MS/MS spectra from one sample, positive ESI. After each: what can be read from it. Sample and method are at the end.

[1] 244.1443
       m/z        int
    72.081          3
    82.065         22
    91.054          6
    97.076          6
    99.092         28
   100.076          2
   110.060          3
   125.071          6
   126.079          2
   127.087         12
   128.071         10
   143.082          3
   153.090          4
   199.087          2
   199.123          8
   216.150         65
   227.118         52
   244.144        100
Ion formula C14H18N3O+; adduct and structure open. RT 3.4 min.
Fragment ions: 72.081 C4H10N+; 82.065 C5H8N+; 91.054 C7H7+; 97.076 C5H9N2+; 99.092 C5H11N2+; 110.060 C6H8NO+; 125.071 C6H9N2O+; 127.087 C6H11N2O+; 199.123 C13H15N2+ (CH3NO lost); 216.150 C13H18N3+ (CO lost); 227.118 C14H15N2O+ (NH3 lost); 244.144 C14H18N3O+ (precursor)

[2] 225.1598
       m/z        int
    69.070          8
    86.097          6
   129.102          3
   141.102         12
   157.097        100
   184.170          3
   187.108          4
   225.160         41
Ion formula C12H21N2O2+; adduct and structure open. Class: Azolidines. RT 3.4 min.
Fragment ions: 69.070 C5H9+; 86.097 C5H12N+; 141.102 C7H13N2O+ (C5H8O lost); 157.097 C7H13N2O2+ (C5H8 lost); 225.160 C12H21N2O2+ (precursor)

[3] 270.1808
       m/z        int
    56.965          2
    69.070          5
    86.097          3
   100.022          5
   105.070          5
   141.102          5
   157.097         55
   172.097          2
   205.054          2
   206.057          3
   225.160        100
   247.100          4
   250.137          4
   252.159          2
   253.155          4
Ion C13H24N3O3+, likely [M+H]+ of C13H23N3O3; structure open. RT 3.4 min.
Fragment ions: 69.070 C5H9+; 105.070 C8H9+; 141.102 C7H13N2O+; 157.097 C7H13N2O2+; 225.160 C12H21N2O2+ (CH3NO lost); 253.155 C13H21N2O3+ (NH3 lost)

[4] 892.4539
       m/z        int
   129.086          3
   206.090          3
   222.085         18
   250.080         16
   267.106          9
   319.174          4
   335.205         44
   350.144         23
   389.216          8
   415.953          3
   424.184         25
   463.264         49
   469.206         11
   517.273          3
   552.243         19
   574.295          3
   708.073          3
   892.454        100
No confident match or formula. RT 3.5 min.

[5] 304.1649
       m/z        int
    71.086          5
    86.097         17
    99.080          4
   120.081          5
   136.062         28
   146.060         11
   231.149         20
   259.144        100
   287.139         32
Ion C16H22N3O3+, likely [M+H]+ of C16H21N3O3; structure open. RT 3.5 min.
Fragment ions: 71.086 C5H11+; 86.097 C5H12N+; 99.080 C6H11O+; 120.081 C8H10N+; 146.060 C9H8NO+; 231.149 C14H19N2O+ (C2H3NO2 lost); 259.144 C15H19N2O2+ (CH3NO lost); 287.139 C16H19N2O3+ (NH3 lost)

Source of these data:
Source: Methylobacter tundripaludum
Acquired on: Q-Exactive
Preparation in this study: Q-Exactive LC-MS/MS with collision energy 15 or stepped; HPLC fractions of extract re-analysed.
Method: stepped collision energy
Study: Methylobacter Natural Product Discovery
MassIVE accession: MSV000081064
